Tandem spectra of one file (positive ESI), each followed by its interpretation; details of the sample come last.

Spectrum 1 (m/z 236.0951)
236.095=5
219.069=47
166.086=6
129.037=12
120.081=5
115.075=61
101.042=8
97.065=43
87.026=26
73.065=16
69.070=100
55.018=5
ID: The ion is C9H18NO4S+. Retention time: 65 s.
Peak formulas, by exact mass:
- 55.018 C3H3O+
- 69.070 C5H9+
- 73.065 C4H9O+
- 87.026 C4H7S+
- 97.065 C6H9O+
- 101.042 C5H9S+
- 115.075 C6H11O2+
- 120.081 C8H10N+
- 129.037 C6H9OS+
- 166.086 C9H12NO2+ loss of H6O2S
- 219.069 C9H15O4S+ loss of NH3
- 236.095 C9H18NO4S+ precursor

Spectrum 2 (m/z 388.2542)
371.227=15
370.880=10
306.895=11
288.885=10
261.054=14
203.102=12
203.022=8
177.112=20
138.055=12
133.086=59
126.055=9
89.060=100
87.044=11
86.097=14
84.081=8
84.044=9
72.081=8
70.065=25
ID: The ion is C16H38NO9+. Class: Organooxygen compounds. Retention time: 66 s.
Peak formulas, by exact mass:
- 87.044 C4H7O2+
- 89.060 C4H9O2+
- 177.112 C8H17O4+
- 371.227 C16H35O9+ loss of NH3

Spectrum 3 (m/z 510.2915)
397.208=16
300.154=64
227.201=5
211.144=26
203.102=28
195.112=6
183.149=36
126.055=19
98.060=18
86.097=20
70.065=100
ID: Likely formula C24H39N5O7 ([M+H]+, ion C24H40N5O7+). Class: Polypeptides. Retention time: 66 s.
Peak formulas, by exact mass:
- 70.065 C4H8N+
- 86.097 C5H12N+
- 98.060 C5H8NO+
- 126.055 C6H8NO2+
- 183.149 C10H19N2O+
- 195.112 C10H15N2O2+
- 203.102 C8H15N2O4+
- 211.144 C11H19N2O2+
- 227.201 C14H27O2+
- 300.154 C13H22N3O5+
- 397.208 C18H29N4O6+

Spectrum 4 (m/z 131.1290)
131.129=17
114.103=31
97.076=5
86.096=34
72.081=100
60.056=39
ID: Level 2: Agmatine | C5H14N4 | [M+H]+ | N=C(N)NCCCCN. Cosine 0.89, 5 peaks. Retention time: 67 s.
Peak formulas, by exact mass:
- 72.081 C4H10N+ from *CCCCN
- 114.103 C5H12N3+ loss of NH3
- 131.129 C5H15N4+ precursor

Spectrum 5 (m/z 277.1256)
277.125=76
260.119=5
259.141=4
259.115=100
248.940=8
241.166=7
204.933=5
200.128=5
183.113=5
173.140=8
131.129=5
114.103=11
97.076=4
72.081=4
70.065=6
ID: The ion is C10H22NaO7+. Another ion of the same compound would help confirm this. Retention time: 67 s.
Peak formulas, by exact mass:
- 259.115 C10H20NaO6+ loss of H2O
- 277.125 C10H22NaO7+ precursor

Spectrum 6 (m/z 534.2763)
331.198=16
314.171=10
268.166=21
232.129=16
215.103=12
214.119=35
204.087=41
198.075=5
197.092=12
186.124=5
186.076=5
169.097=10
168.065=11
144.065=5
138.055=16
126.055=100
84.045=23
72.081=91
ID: Likely formula C22H39N5O10 ([M+H]+, ion C22H40N5O10+). Retention time: 68 s.
Chance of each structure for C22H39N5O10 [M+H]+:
- CC(=O)NC1C(NC(=O)CC(NC(=O)C(N)C(C)C)C(=O)NC(C(=O)O)C(C)C)OC(CO)C(O)C1O (in silico): 14%
- something else: 86%
Peak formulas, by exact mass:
- 72.081 C4H10N+
- 84.045 C4H6NO+
- 126.055 C6H8NO2+
- 138.055 C7H8NO2+
- 144.065 C6H10NO3+
- 168.065 C8H10NO3+
- 169.097 C8H13N2O2+
- 186.076 C8H12NO4+
- 186.124 C8H16N3O2+
- 197.092 C9H13N2O3+
- 198.075 C9H12NO4+
- 204.087 C8H14NO5+
- 214.119 C9H16N3O3+
- 215.103 C9H15N2O4+
- 232.129 C9H18N3O4+
- 268.166 C13H22N3O3+
- 314.171 C14H24N3O5+
- 331.198 C14H27N4O5+

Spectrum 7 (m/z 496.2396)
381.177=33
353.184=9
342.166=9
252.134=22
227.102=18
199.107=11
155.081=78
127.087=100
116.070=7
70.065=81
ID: Likely formula C22H33N5O8 ([M+H]+, ion C22H34N5O8+). Retention time: 69 s.
Chance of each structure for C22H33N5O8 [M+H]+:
- NCC(=O)N1CCCC1C(=O)N1CCCC1C(=O)NC(CCC(=O)O)C(=O)N1CCCC1C(=O)O (in silico): 20%
- something else: 80%
Peak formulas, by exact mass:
- 70.065 C4H8N+
- 116.070 C5H10NO2+
- 127.087 C6H11N2O+
- 155.081 C7H11N2O2+
- 199.107 C9H15N2O3+
- 227.102 C10H15N2O4+
- 252.134 C12H18N3O3+
- 342.166 C15H24N3O6+
- 381.177 C17H25N4O6+

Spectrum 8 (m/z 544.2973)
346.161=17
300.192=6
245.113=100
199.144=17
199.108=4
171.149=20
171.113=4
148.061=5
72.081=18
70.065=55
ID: Likely formula C24H41N5O9 ([M+H]+, ion C24H42N5O9+). Class: Polypeptides. Retention time: 75 s.
Chance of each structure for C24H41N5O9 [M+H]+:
- CC(C)C(N)C(=O)NC(C(=O)NC(C(=O)N1CCCC1C(=O)NC(CCC(=O)O)C(=O)O)C(C)O)C(C)C (in silico): 16%
- something else: 84%
Peak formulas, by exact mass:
- 70.065 C4H8N+
- 72.081 C4H10N+
- 148.061 C5H10NO4+
- 171.113 C8H15N2O2+
- 171.149 C9H19N2O+
- 199.108 C9H15N2O3+
- 199.144 C10H19N2O2+
- 245.113 C10H17N2O5+
- 300.192 C14H26N3O4+
- 346.161 C14H24N3O7+

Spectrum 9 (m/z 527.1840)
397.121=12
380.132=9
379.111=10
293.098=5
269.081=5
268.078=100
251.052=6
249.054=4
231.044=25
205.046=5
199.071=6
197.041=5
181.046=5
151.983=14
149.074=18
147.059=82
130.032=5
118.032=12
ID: Likely formula C19H34N4O9S2 ([M+H]+, ion C19H35N4O9S2+). Class: Carboxylic acids and derivatives. Retention time: 76 s.
Chance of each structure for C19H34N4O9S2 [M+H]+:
- CC(C)(CO)C(O)C(=O)NCCC(=O)NCCSSCC(NC(=O)CCC(N)C(=O)O)C(=O)O (in silico): 21%
- something else: 79%
Peak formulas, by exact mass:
- 118.032 C4H8NOS+
- 130.032 C5H8NOS+
- 147.059 C5H11N2OS+
- 149.074 C5H13N2OS+
- 199.071 C8H11N2O4+
- 397.121 C13H25N4O6S2+

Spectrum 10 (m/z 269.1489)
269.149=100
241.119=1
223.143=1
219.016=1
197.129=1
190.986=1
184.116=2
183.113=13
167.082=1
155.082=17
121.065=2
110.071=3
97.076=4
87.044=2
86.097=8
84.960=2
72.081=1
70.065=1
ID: Likely formula C13H20N2O4 ([M+H]+, ion C13H21N2O4+). Retention time: 76 s.
Peak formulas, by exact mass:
- 70.065 C4H8N+
- 72.081 C4H10N+
- 86.097 C5H12N+
- 87.044 C4H7O2+
- 97.076 C5H9N2+
- 121.065 C8H9O+
- 155.082 C7H11N2O2+
- 167.082 C8H11N2O2+
- 183.113 C9H15N2O2+ loss of C4H6O2
- 197.129 C10H17N2O2+ loss of C3H4O2
- 241.119 C11H17N2O4+ loss of C2H4
- 269.149 C13H21N2O4+ precursor

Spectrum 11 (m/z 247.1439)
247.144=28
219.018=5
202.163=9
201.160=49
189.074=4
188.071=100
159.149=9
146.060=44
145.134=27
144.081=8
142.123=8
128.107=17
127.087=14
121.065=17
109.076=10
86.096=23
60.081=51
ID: C14H19N2O2, seen as [M]+; assigned to Hypaphorine, C[N+](C)(C)C(Cc1c[nH]c2ccccc12)C(=O)O. Retention time: 78 s.
Chance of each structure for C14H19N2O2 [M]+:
- Hypaphorine, C[N+](C)(C)C(Cc1c[nH]c2ccccc12)C(=O)O: 98%
- something else: 2%
Peak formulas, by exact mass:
- 60.081 C3H10N+ protonated trimethylamine
- 86.096 C5H12N+
- 109.076 C6H9N2+
- 121.065 C8H9O+
- 127.087 C6H11N2O+
- 128.107 C7H14NO+
- 142.123 C8H16NO+
- 144.081 C10H10N+
- 146.060 C9H8NO+
- 188.071 C11H10NO2+ from *C(Cc1c[nH]c2ccccc12)C(=O)O
- 247.144 C14H19N2O2+ precursor

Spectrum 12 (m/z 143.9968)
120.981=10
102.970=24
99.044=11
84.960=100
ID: Unknown. Retention time: 79 s.

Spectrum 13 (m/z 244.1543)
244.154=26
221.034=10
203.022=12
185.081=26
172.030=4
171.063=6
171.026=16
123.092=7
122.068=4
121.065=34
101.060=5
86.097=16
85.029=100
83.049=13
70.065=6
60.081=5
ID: [M+H]+ of CAR 5:1, C12H21NO4 (rule-based lipid annotation). The chain is known only by its carbons and double bonds. Retention time: 79 s.
Peak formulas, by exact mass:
- 60.081 C3H10N+
- 70.065 C4H8N+
- 83.049 C5H7O+
- 85.029 C4H5O2+
- 86.097 C5H12N+
- 101.060 C5H9O2+
- 121.065 C8H9O+
- 185.081 C9H13O4+ loss of C3H9N
- 244.154 C12H22NO4+ precursor

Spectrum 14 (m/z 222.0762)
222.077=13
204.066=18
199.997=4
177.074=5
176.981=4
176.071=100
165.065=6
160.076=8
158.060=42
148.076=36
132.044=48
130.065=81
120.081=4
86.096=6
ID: Likely formula C11H11NO4 ([M+H]+, ion C11H12NO4+). Retention time: 82 s.
Peak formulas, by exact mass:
- 120.081 C8H10N+
- 130.065 C9H8N+ loss of C2H4O4
- 132.044 C8H6NO+ loss of C3H6O3
- 148.076 C9H10NO+ loss of C2H2O3
- 158.060 C10H8NO+ loss of CH2O2 + H2O
- 160.076 C10H10NO+ loss of CH2O3
- 176.071 C10H10NO2+ loss of CH2O2
- 204.066 C11H10NO3+ loss of H2O
- 222.077 C11H12NO4+ precursor

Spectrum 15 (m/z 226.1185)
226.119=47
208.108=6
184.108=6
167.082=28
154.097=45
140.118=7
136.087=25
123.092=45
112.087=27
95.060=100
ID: Likely formula C10H15N3O3 ([M+H]+, ion C10H16N3O3+). Retention time: 82 s.
Peak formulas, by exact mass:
- 95.060 C5H7N2+
- 112.087 C5H10N3+
- 123.092 C7H11N2+
- 136.087 C7H10N3+ loss of C3H6O3
- 140.118 C7H14N3+ loss of C3H2O3
- 154.097 C7H12N3O+ loss of C3H4O2
- 167.082 C8H11N2O2+ loss of C2H5NO
- 184.108 C8H14N3O2+ loss of C2H2O
- 208.108 C10H14N3O2+ loss of H2O
- 226.119 C10H16N3O3+ precursor

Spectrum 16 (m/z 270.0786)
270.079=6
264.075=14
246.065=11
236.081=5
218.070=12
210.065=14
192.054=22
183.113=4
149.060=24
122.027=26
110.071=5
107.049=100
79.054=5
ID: No confident match or formula. Retention time: 83 s.

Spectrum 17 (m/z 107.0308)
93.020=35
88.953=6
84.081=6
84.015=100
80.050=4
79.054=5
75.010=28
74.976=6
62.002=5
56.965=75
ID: No annotation. Retention time: 86 s.

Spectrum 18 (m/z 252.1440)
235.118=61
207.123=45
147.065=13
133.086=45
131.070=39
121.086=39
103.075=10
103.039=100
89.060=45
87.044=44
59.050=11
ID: The ion is C10H22NO6+. Retention time: 88 s.
Peak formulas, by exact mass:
- 59.050 C3H7O+
- 87.044 C4H7O2+
- 89.060 C4H9O2+
- 103.039 C4H7O3+
- 103.075 C5H11O2+
- 121.086 C5H13O3+
- 131.070 C6H11O3+
- 147.065 C6H11O4+
- 207.123 C9H19O5+ loss of CH3NO
- 235.118 C10H19O6+ loss of NH3

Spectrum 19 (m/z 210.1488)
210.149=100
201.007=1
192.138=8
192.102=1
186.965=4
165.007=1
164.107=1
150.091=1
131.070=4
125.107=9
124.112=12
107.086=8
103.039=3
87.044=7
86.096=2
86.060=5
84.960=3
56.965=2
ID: The ion is C12H20NO2+. Retention time: 88 s.
Peak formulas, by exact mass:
- 86.060 C4H8NO+
- 86.096 C5H12N+
- 87.044 C4H7O2+
- 107.086 C8H11+
- 124.112 C8H14N+ loss of C4H6O2
- 150.091 C9H12NO+ loss of C3H8O
- 164.107 C10H14NO+ loss of C2H6O
- 192.138 C12H18NO+ loss of H2O
- 210.149 C12H20NO2+ precursor

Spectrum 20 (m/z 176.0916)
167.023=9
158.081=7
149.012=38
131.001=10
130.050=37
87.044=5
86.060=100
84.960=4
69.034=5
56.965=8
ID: Likely formula C7H13NO4 ([M+H]+, ion C7H14NO4+). Retention time: 89 s.
Chance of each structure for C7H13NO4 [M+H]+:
- 4-[(2-methoxyacetyl)amino]butanoic acid, COCC(=O)NCCCC(=O)O: 9%
- 4-(3-hydroxypropanoylamino)butanoic acid, O=C(O)CCCNC(=O)CCO: 7%
- 4-(ethoxycarbonylamino)butanoic acid, CCOC(=O)NCCCC(=O)O: 5%
- CC(O)C(=O)NCCCC(=O)O (in silico): 4%
- something else: 75%
Peak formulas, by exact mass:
- 69.034 C4H5O+
- 86.060 C4H8NO+ loss of C3H6O3
- 87.044 C4H7O2+ loss of C3H7NO2
- 130.050 C5H8NO3+ loss of C2H6O
- 158.081 C7H12NO3+ loss of H2O

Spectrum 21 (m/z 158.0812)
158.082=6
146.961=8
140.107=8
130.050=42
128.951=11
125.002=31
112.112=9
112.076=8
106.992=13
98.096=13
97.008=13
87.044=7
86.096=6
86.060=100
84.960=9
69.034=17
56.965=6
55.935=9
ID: Likely formula C7H11NO3 ([M+H]+, ion C7H12NO3+). Retention time: 90 s.
Peak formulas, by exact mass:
- 69.034 C4H5O+ loss of C3H7NO2
- 86.060 C4H8NO+ loss of C3H4O2
- 86.096 C5H12N+ loss of C2O3
- 87.044 C4H7O2+ loss of C3H5NO
- 112.076 C6H10NO+ loss of CH2O2
- 130.050 C5H8NO3+ loss of C2H4
- 158.082 C7H12NO3+ precursor

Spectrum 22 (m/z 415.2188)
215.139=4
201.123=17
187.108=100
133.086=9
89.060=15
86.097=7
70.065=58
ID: Likely formula C18H30N4O7 ([M+H]+, ion C18H31N4O7+). Retention time: 92 s.
Peak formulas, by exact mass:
- 70.065 C4H8N+
- 86.097 C5H12N+
- 89.060 C4H9O2+
- 187.108 C8H15N2O3+
- 201.123 C9H17N2O3+
- 215.139 C10H19N2O3+

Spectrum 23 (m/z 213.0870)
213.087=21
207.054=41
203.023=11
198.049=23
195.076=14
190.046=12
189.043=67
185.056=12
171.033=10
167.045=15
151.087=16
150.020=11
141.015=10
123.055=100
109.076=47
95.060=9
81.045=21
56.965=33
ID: Likely formula C9H12N2O4 ([M+H]+, ion C9H13N2O4+). Retention time: 105 s.
Peak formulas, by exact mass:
- 81.045 C4H5N2+
- 95.060 C5H7N2+
- 109.076 C6H9N2+
- 123.055 C6H7N2O+ loss of C3H6O3
- 151.087 C8H11N2O+ loss of CH2O3
- 167.045 C7H7N2O3+ loss of C2H6O
- 185.056 C7H9N2O4+ loss of C2H4
- 195.076 C9H11N2O3+ loss of H2O
- 213.087 C9H13N2O4+ precursor

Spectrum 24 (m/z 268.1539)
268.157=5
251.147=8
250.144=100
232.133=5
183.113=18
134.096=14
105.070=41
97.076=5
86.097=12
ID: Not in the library, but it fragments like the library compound (OCC(O)C(O)C(O)C(CO)NCCc1ccccc1) offset by -18.0106 = -H2O. 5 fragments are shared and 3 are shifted. That gives C14H22NO4+. Suggests water lost: an anhydro form, or an in-source dehydration ion of the same compound. Treat the relationship as a lead only. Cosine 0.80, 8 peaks. Retention time: 110 s.
Peak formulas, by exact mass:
- 105.070 C8H9+
- 134.096 C9H12N+
- 232.133 C14H18NO2+ loss of 2 H2O
- 250.144 C14H20NO3+ loss of H2O
- 268.157 C14H22NO4+ precursor

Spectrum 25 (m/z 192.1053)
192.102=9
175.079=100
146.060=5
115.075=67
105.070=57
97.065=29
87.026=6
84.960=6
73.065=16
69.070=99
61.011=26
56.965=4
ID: The ion is C8H18NO2S+. Retention time: 119 s.
Peak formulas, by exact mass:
- 61.011 C2H5S+
- 69.070 C5H9+
- 73.065 C4H9O+
- 87.026 C4H7S+
- 97.065 C6H9O+ loss of C2H9NOS
- 105.070 C8H9+ loss of H9NO2S
- 115.075 C6H11O2+ loss of C2H7NS
- 175.079 C8H15O2S+ loss of NH3

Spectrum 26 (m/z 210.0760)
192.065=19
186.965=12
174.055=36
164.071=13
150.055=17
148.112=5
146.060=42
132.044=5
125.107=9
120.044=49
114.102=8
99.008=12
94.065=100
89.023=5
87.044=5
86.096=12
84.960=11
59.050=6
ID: Likely formula C10H11NO4 ([M+H]+, ion C10H12NO4+). Retention time: 120 s.
Chance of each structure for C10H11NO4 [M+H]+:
- 4-anilino-3-hydroxy-4-oxobutanoic acid, O=C(O)CC(O)C(=O)Nc1ccccc1: 23%
- Nc1ccccc1C(=O)CC(O)C(=O)O (in silico): 12%
- something else: 65%
Peak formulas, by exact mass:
- 59.050 C3H7O+
- 87.044 C4H7O2+
- 89.023 C3H5O3+
- 94.065 C6H8N+
- 99.008 C4H3O3+
- 120.044 C7H6NO+ loss of C3H6O3
- 132.044 C8H6NO+ loss of C2H6O3
- 146.060 C9H8NO+ loss of CH2O2 + H2O
- 150.055 C8H8NO2+ loss of C2H4O2
- 164.071 C9H10NO2+ loss of CH2O2
- 174.055 C10H8NO2+ loss of 2 H2O
- 192.065 C10H10NO3+ loss of H2O

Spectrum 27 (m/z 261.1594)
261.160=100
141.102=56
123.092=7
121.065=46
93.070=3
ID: The ion is C15H21N2O2+. Retention time: 122 s.
Peak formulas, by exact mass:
- 93.070 C7H9+
- 121.065 C8H9O+
- 123.092 C7H11N2+
- 141.102 C7H13N2O+
- 261.160 C15H21N2O2+ precursor

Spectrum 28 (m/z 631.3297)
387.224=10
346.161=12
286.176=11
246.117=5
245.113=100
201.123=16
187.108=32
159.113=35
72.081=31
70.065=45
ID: Likely formula C27H46N6O11 ([M+H]+, ion C27H47N6O11+). Retention time: 122 s.
Peak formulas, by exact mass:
- 70.065 C4H8N+
- 72.081 C4H10N+
- 159.113 C7H15N2O2+
- 187.108 C8H15N2O3+
- 201.123 C9H17N2O3+
- 245.113 C10H17N2O5+
- 286.176 C13H24N3O4+
- 346.161 C14H24N3O7+

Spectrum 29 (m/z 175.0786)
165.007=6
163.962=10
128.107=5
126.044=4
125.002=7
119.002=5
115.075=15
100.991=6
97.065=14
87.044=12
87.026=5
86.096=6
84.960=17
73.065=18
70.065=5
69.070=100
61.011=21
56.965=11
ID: The ion is C8H15O2S+. Another ion of the same compound would help confirm this. Retention time: 123 s.
Peak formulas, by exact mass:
- 61.011 C2H5S+
- 69.070 C5H9+
- 73.065 C4H9O+
- 87.026 C4H7S+ loss of C4H8O2
- 87.044 C4H7O2+ loss of C4H8S
- 97.065 C6H9O+ loss of C2H6OS
- 115.075 C6H11O2+ loss of C2H4S

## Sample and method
Sample origin: Homo sapiens
Instrument: Q Exactive
Study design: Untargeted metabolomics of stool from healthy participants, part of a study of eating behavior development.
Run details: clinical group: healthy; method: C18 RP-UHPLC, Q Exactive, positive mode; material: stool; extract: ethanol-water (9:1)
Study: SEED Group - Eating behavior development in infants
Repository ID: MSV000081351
